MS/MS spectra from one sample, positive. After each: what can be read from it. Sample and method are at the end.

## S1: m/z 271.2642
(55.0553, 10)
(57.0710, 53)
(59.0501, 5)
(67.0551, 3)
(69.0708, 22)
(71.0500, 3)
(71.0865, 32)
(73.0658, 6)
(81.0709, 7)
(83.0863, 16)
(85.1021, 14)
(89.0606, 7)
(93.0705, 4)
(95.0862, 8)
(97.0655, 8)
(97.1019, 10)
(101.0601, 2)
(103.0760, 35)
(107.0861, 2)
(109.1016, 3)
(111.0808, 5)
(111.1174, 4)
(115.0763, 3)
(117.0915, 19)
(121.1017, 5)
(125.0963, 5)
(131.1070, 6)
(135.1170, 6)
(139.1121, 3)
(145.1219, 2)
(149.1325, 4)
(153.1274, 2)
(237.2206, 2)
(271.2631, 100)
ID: Likely formula C17H34O2 ([M+H]+, ion C17H35O2+). Likely class: Fatty Acyls. RT 8.9 min.
Candidates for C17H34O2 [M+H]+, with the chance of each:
- Methyl hexadecanoate, CCCCCCCCCCCCCCCC(=O)OC, p=38%
- other, p=62%
Peak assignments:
- 55.0553: C4H7+
- 57.0710: C4H9+
- 59.0501: C3H7O+
- 67.0551: C5H7+
- 69.0708: C5H9+
- 71.0500: C4H7O+
- 71.0865: C5H11+
- 73.0658: C4H9O+
- 81.0709: C6H9+
- 83.0863: C6H11+
- 85.1021: C6H13+
- 93.0705: C7H9+
- 95.0862: C7H11+
- 97.0655: C6H9O+
- 97.1019: C7H13+
- 103.0760: C5H11O2+
- 109.1016: C8H13+
- 111.0808: C7H11O+
- 111.1174: C8H15+
- 115.0763: C6H11O2+
- 117.0915: C6H13O2+
- 121.1017: C9H13+
- 125.0963: C8H13O+
- 131.1070: C7H15O2+
- 135.1170: C10H15+
- 139.1121: C9H15O+
- 149.1325: C11H17+
- 271.2631: C17H35O2+ precursor

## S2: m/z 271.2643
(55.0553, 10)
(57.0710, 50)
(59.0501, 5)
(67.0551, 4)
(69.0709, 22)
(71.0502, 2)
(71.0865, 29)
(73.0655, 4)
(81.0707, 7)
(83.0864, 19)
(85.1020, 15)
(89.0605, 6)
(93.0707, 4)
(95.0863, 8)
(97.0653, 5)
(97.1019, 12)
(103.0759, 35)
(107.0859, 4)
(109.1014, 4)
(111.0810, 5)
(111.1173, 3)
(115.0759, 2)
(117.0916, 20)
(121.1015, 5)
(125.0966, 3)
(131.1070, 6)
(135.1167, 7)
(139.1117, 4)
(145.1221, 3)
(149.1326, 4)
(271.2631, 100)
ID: Likely formula C17H34O2 ([M+H]+, ion C17H35O2+). Likely class: Fatty Acyls. RT 9.0 min.
Candidates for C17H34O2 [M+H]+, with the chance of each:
- Methyl hexadecanoate, CCCCCCCCCCCCCCCC(=O)OC, p=38%
- other, p=62%
Peak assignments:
- 55.0553: C4H7+
- 57.0710: C4H9+
- 59.0501: C3H7O+
- 67.0551: C5H7+
- 69.0709: C5H9+
- 71.0865: C5H11+
- 73.0655: C4H9O+
- 81.0707: C6H9+
- 83.0864: C6H11+
- 85.1020: C6H13+
- 93.0707: C7H9+
- 95.0863: C7H11+
- 97.0653: C6H9O+
- 97.1019: C7H13+
- 103.0759: C5H11O2+
- 107.0859: C8H11+
- 109.1014: C8H13+
- 111.0810: C7H11O+
- 111.1173: C8H15+
- 117.0916: C6H13O2+
- 121.1015: C9H13+
- 125.0966: C8H13O+
- 131.1070: C7H15O2+
- 135.1167: C10H15+
- 139.1117: C9H15O+
- 149.1326: C11H17+
- 271.2631: C17H35O2+ precursor

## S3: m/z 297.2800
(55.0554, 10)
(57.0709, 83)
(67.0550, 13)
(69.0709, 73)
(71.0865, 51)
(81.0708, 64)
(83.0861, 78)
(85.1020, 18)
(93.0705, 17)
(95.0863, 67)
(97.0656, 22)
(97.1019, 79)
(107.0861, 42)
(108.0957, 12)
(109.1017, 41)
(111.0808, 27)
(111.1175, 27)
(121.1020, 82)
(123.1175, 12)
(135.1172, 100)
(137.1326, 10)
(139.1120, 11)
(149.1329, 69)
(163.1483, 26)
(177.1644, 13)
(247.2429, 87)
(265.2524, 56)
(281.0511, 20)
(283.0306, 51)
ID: Ion formula C19H37O2+; adduct and structure open. RT 8.9 min.
Peak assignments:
- 55.0554: C4H7+
- 57.0709: C4H9+
- 67.0550: C5H7+
- 69.0709: C5H9+
- 71.0865: C5H11+
- 81.0708: C6H9+
- 83.0861: C6H11+
- 85.1020: C6H13+
- 93.0705: C7H9+
- 95.0863: C7H11+
- 97.0656: C6H9O+
- 97.1019: C7H13+
- 107.0861: C8H11+
- 109.1017: C8H13+
- 111.0808: C7H11O+
- 111.1175: C8H15+
- 121.1020: C9H13+
- 123.1175: C9H15+
- 135.1172: C10H15+
- 137.1326: C10H17+
- 139.1120: C9H15O+
- 149.1329: C11H17+
- 163.1483: C12H19+
- 247.2429: C18H31+ (loss of CH6O2)

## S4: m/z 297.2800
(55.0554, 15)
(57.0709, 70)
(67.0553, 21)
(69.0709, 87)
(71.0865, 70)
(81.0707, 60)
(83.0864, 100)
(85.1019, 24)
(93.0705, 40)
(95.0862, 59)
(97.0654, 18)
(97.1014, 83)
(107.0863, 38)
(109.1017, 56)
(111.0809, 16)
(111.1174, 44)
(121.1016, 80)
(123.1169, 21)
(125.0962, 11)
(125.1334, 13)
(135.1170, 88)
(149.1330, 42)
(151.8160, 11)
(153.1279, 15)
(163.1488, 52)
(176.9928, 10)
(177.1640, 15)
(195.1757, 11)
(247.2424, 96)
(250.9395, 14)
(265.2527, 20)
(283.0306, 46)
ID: Ion formula C19H37O2+; adduct and structure open. RT 8.9 min.
Peak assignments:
- 55.0554: C4H7+
- 57.0709: C4H9+
- 67.0553: C5H7+
- 69.0709: C5H9+
- 71.0865: C5H11+
- 81.0707: C6H9+
- 83.0864: C6H11+
- 85.1019: C6H13+
- 93.0705: C7H9+
- 95.0862: C7H11+
- 97.0654: C6H9O+
- 97.1014: C7H13+
- 107.0863: C8H11+
- 109.1017: C8H13+
- 111.0809: C7H11O+
- 111.1174: C8H15+
- 121.1016: C9H13+
- 123.1169: C9H15+
- 125.0962: C8H13O+
- 125.1334: C9H17+
- 135.1170: C10H15+
- 149.1330: C11H17+
- 153.1279: C10H17O+
- 163.1488: C12H19+
- 195.1757: C13H23O+

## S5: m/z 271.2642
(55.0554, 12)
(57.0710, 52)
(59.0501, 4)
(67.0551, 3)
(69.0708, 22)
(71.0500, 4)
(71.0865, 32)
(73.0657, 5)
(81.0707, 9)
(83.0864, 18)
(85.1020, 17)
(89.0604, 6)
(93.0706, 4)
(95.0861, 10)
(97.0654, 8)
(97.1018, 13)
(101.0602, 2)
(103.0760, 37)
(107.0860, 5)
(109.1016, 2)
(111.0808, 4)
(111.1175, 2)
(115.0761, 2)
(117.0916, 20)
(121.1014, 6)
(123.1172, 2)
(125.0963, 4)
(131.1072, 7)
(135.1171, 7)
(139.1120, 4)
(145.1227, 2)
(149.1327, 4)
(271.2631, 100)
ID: Likely formula C17H34O2 ([M+H]+, ion C17H35O2+). Likely class: Fatty Acyls. RT 9.0 min.
Candidates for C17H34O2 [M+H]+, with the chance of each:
- Methyl hexadecanoate, CCCCCCCCCCCCCCCC(=O)OC, p=38%
- other, p=62%
Peak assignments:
- 55.0554: C4H7+
- 57.0710: C4H9+
- 59.0501: C3H7O+
- 67.0551: C5H7+
- 69.0708: C5H9+
- 71.0500: C4H7O+
- 71.0865: C5H11+
- 73.0657: C4H9O+
- 81.0707: C6H9+
- 83.0864: C6H11+
- 85.1020: C6H13+
- 93.0706: C7H9+
- 95.0861: C7H11+
- 97.0654: C6H9O+
- 97.1018: C7H13+
- 103.0760: C5H11O2+
- 107.0860: C8H11+
- 111.0808: C7H11O+
- 117.0916: C6H13O2+
- 121.1014: C9H13+
- 125.0963: C8H13O+
- 131.1072: C7H15O2+
- 135.1171: C10H15+
- 139.1120: C9H15O+
- 149.1327: C11H17+
- 271.2631: C17H35O2+ precursor

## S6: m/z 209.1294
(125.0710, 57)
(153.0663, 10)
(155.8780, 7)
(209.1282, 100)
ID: Ion formula C11H17N2O2+; adduct and structure open. RT 9.0 min.
Peak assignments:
- 125.0710: C6H9N2O+ (loss of C5H8O)
- 153.0663: C7H9N2O2+ (loss of C4H8)
- 209.1282: C11H17N2O2+ precursor

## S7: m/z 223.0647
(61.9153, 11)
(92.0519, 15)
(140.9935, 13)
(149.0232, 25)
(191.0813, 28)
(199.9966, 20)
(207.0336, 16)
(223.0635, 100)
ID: Not annotated. RT 8.8 min.

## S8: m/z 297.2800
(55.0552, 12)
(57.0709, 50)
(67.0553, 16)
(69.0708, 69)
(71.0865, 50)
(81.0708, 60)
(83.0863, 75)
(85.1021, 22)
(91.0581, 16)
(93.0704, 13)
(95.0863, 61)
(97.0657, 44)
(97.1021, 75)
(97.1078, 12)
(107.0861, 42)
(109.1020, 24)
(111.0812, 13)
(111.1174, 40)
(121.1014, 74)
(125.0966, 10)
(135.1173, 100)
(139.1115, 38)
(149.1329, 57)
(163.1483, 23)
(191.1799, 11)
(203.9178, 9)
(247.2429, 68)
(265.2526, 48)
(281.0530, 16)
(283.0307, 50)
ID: Ion formula C19H37O2+; adduct and structure open. Likely class: Fatty Acyls. RT 9.0 min.
Peak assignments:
- 55.0552: C4H7+
- 57.0709: C4H9+
- 67.0553: C5H7+
- 69.0708: C5H9+
- 71.0865: C5H11+
- 81.0708: C6H9+
- 83.0863: C6H11+
- 85.1021: C6H13+
- 93.0704: C7H9+
- 95.0863: C7H11+
- 97.0657: C6H9O+
- 97.1021: C7H13+
- 107.0861: C8H11+
- 109.1020: C8H13+
- 111.0812: C7H11O+
- 111.1174: C8H15+
- 121.1014: C9H13+
- 125.0966: C8H13O+
- 135.1173: C10H15+
- 149.1329: C11H17+
- 163.1483: C12H19+
- 247.2429: C18H31+ (loss of CH6O2)

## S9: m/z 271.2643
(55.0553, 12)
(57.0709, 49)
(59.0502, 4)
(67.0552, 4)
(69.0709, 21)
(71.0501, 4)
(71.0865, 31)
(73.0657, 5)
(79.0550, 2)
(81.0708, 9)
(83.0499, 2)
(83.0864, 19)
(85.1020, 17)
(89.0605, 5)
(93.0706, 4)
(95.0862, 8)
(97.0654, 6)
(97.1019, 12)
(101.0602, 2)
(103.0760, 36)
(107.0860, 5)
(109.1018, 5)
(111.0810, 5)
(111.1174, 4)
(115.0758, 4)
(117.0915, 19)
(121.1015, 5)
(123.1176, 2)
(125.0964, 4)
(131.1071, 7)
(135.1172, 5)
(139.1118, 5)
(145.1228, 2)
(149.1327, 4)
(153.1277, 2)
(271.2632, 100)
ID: Likely formula C17H34O2 ([M+H]+, ion C17H35O2+). RT 9.0 min.
Candidates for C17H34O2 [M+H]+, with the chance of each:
- Methyl hexadecanoate, CCCCCCCCCCCCCCCC(=O)OC, p=38%
- other, p=62%
Peak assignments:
- 55.0553: C4H7+
- 57.0709: C4H9+
- 59.0502: C3H7O+
- 67.0552: C5H7+
- 69.0709: C5H9+
- 71.0501: C4H7O+
- 71.0865: C5H11+
- 73.0657: C4H9O+
- 81.0708: C6H9+
- 83.0499: C5H7O+
- 83.0864: C6H11+
- 85.1020: C6H13+
- 93.0706: C7H9+
- 95.0862: C7H11+
- 97.0654: C6H9O+
- 97.1019: C7H13+
- 103.0760: C5H11O2+
- 107.0860: C8H11+
- 109.1018: C8H13+
- 111.0810: C7H11O+
- 111.1174: C8H15+
- 115.0758: C6H11O2+
- 117.0915: C6H13O2+
- 121.1015: C9H13+
- 123.1176: C9H15+
- 125.0964: C8H13O+
- 131.1071: C7H15O2+
- 135.1172: C10H15+
- 139.1118: C9H15O+
- 149.1327: C11H17+
- 271.2632: C17H35O2+ precursor

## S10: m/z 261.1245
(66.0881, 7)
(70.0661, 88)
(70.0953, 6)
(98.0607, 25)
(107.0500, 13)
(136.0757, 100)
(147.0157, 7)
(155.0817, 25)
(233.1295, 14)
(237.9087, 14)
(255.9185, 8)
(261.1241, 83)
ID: Neutral formula C14H16N2O3 ([M+H]+); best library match cyclo(tyrosyl-prolyl), SMILES O=C1C(Cc2ccc(O)cc2)N=C(O)C2CCCN12. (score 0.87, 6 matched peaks). RT 8.9 min.
Peak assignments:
- 70.0661: C4H8N+ pyrrolinium (proline/pyrrolidine immonium)
- 98.0607: C5H8NO+
- 107.0500: C7H7O+ hydroxybenzyl
- 136.0757: C8H10NO+ tyrosine immonium
- 155.0817: C7H11N2O2+ (piece *C1N=C(O)C2CCCN2C1=O)
- 233.1295: C13H17N2O2+ (loss of CO)
- 261.1241: C14H17N2O3+ precursor

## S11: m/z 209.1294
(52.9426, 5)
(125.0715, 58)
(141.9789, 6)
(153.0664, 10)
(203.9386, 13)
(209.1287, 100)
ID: Ion formula C11H17N2O2+; adduct and structure open. RT 9.0 min.
Peak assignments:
- 125.0715: C6H9N2O+ (loss of C5H8O)
- 153.0664: C7H9N2O2+ (loss of C4H8)
- 209.1287: C11H17N2O2+ precursor

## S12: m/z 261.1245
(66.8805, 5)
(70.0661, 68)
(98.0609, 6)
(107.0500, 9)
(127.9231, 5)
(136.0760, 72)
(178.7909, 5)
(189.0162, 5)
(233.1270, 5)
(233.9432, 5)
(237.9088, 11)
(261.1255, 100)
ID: [M+H]+ of C14H16N2O3: cyclo(tyrosyl-prolyl), O=C1NC(Cc2ccc(O)cc2)C(=O)N2CCCC12, or an isomer much like it. RT 8.9 min.
Candidates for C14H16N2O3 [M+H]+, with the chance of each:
- cyclo(tyrosyl-prolyl), O=C1NC(Cc2ccc(O)cc2)C(=O)N2CCCC12, p=96%
- other, p=4%
Peak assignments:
- 70.0661: C4H8N+
- 98.0609: C5H8NO+
- 107.0500: C7H7O+
- 136.0760: C8H10NO+
- 261.1255: C14H17N2O3+ precursor

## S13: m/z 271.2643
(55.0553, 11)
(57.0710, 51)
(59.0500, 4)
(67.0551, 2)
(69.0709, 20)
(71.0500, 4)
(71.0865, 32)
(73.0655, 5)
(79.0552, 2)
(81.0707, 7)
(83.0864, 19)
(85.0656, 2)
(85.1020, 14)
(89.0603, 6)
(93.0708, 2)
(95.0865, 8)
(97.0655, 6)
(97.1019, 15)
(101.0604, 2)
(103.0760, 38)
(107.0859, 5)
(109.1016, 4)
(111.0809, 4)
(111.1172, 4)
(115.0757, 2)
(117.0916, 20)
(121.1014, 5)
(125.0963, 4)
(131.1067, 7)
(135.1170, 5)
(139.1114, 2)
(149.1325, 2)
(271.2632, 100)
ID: Likely formula C17H34O2 ([M+H]+, ion C17H35O2+). Likely class: Fatty Acyls. RT 9.0 min.
Candidates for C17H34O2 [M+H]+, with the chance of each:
- Methyl hexadecanoate, CCCCCCCCCCCCCCCC(=O)OC, p=38%
- other, p=62%
Peak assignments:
- 55.0553: C4H7+
- 57.0710: C4H9+
- 59.0500: C3H7O+
- 67.0551: C5H7+
- 69.0709: C5H9+
- 71.0500: C4H7O+
- 71.0865: C5H11+
- 73.0655: C4H9O+
- 81.0707: C6H9+
- 83.0864: C6H11+
- 85.1020: C6H13+
- 95.0865: C7H11+
- 97.0655: C6H9O+
- 97.1019: C7H13+
- 103.0760: C5H11O2+
- 107.0859: C8H11+
- 109.1016: C8H13+
- 111.0809: C7H11O+
- 111.1172: C8H15+
- 117.0916: C6H13O2+
- 121.1014: C9H13+
- 125.0963: C8H13O+
- 131.1067: C7H15O2+
- 135.1170: C10H15+
- 271.2632: C17H35O2+ precursor

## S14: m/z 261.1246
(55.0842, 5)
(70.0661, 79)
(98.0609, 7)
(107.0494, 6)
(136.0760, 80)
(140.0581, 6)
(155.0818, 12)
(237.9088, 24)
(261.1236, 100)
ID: [M+H]+ of C14H16N2O3: cyclo(tyrosyl-prolyl), O=C1NC(Cc2ccc(O)cc2)C(=O)N2CCCC12, or an isomer much like it. Likely class: Carboxylic acids and derivatives. RT 8.9 min.
Candidates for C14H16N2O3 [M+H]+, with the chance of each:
- cyclo(tyrosyl-prolyl), O=C1NC(Cc2ccc(O)cc2)C(=O)N2CCCC12, p=96%
- other, p=4%
Peak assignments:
- 70.0661: C4H8N+
- 98.0609: C5H8NO+
- 107.0494: C7H7O+
- 136.0760: C8H10NO+
- 155.0818: C7H11N2O2+
- 261.1236: C14H17N2O3+ precursor

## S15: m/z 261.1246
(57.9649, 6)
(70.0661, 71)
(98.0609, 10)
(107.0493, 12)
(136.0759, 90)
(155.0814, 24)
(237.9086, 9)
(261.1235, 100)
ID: [M+H]+ of cyclo(tyrosyl-prolyl) (C14H16N2O3); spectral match. O=C1C(Cc2ccc(O)cc2)N=C(O)C2CCCN12. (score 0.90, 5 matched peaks). RT 8.9 min.
Peak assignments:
- 70.0661: C4H8N+ pyrrolinium (proline/pyrrolidine immonium)
- 98.0609: C5H8NO+
- 107.0493: C7H7O+ hydroxybenzyl
- 136.0759: C8H10NO+ tyrosine immonium
- 155.0814: C7H11N2O2+ (piece *C1N=C(O)C2CCCN2C1=O)
- 261.1235: C14H17N2O3+ precursor

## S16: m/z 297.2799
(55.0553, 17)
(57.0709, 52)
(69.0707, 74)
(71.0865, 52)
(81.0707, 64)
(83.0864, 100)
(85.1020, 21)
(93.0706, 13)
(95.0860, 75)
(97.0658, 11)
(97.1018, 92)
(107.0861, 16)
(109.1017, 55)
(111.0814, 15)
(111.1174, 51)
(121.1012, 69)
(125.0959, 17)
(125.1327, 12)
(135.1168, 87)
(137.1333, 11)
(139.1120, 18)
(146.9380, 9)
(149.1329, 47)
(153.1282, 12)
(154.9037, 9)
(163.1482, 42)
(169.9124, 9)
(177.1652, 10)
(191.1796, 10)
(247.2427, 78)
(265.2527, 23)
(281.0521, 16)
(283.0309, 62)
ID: Ion formula C19H37O2+; adduct and structure open. Likely class: Fatty Acyls. RT 8.8 min.
Peak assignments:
- 55.0553: C4H7+
- 57.0709: C4H9+
- 69.0707: C5H9+
- 71.0865: C5H11+
- 81.0707: C6H9+
- 83.0864: C6H11+
- 85.1020: C6H13+
- 93.0706: C7H9+
- 95.0860: C7H11+
- 97.0658: C6H9O+
- 97.1018: C7H13+
- 107.0861: C8H11+
- 109.1017: C8H13+
- 111.0814: C7H11O+
- 111.1174: C8H15+
- 121.1012: C9H13+
- 125.0959: C8H13O+
- 125.1327: C9H17+
- 135.1168: C10H15+
- 137.1333: C10H17+
- 139.1120: C9H15O+
- 149.1329: C11H17+
- 153.1282: C10H17O+
- 163.1482: C12H19+
- 247.2427: C18H31+ (loss of CH6O2)

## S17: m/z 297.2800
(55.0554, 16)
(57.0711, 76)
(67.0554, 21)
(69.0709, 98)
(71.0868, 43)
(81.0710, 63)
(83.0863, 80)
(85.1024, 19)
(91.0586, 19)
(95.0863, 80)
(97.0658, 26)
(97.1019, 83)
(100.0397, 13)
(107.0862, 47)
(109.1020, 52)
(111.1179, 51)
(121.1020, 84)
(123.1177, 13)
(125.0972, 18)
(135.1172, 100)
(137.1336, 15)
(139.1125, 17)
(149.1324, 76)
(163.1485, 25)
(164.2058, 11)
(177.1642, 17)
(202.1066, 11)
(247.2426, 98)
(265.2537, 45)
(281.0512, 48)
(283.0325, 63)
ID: Ion formula C19H37O2+; adduct and structure open. Likely class: Fatty Acyls. RT 8.9 min.
Peak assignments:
- 55.0554: C4H7+
- 57.0711: C4H9+
- 67.0554: C5H7+
- 69.0709: C5H9+
- 71.0868: C5H11+
- 81.0710: C6H9+
- 83.0863: C6H11+
- 85.1024: C6H13+
- 95.0863: C7H11+
- 97.0658: C6H9O+
- 97.1019: C7H13+
- 107.0862: C8H11+
- 109.1020: C8H13+
- 111.1179: C8H15+
- 121.1020: C9H13+
- 123.1177: C9H15+
- 125.0972: C8H13O+
- 135.1172: C10H15+
- 137.1336: C10H17+
- 139.1125: C9H15O+
- 149.1324: C11H17+
- 163.1485: C12H19+
- 247.2426: C18H31+ (loss of CH6O2)
- 265.2537: C18H33O+ (loss of CH4O)

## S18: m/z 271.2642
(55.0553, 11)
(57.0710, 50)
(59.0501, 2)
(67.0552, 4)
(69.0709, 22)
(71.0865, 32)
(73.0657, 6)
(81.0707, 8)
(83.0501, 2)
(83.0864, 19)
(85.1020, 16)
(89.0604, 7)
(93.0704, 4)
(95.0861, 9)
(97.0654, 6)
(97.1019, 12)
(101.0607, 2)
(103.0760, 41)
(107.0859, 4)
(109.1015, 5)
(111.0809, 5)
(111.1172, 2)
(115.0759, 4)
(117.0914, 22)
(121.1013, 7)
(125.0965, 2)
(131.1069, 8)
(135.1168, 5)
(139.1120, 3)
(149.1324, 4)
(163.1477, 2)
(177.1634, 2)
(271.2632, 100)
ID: Likely formula C17H34O2 ([M+H]+, ion C17H35O2+). Likely class: Fatty Acyls. RT 8.9 min.
Candidates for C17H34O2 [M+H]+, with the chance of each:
- Methyl hexadecanoate, CCCCCCCCCCCCCCCC(=O)OC, p=38%
- other, p=62%
Peak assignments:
- 55.0553: C4H7+
- 57.0710: C4H9+
- 67.0552: C5H7+
- 69.0709: C5H9+
- 71.0865: C5H11+
- 73.0657: C4H9O+
- 81.0707: C6H9+
- 83.0864: C6H11+
- 85.1020: C6H13+
- 93.0704: C7H9+
- 95.0861: C7H11+
- 97.0654: C6H9O+
- 97.1019: C7H13+
- 103.0760: C5H11O2+
- 107.0859: C8H11+
- 109.1015: C8H13+
- 111.0809: C7H11O+
- 111.1172: C8H15+
- 115.0759: C6H11O2+
- 117.0914: C6H13O2+
- 121.1013: C9H13+
- 131.1069: C7H15O2+
- 135.1168: C10H15+
- 139.1120: C9H15O+
- 149.1324: C11H17+
- 271.2632: C17H35O2+ precursor

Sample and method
Species: Streptomyces coelicolor
Instrument: Diones UltiMate 3000
Study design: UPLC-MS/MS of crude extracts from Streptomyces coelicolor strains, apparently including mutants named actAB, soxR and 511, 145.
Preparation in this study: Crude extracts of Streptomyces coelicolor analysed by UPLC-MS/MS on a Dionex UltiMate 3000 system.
Title: Streptomyces data August 2019
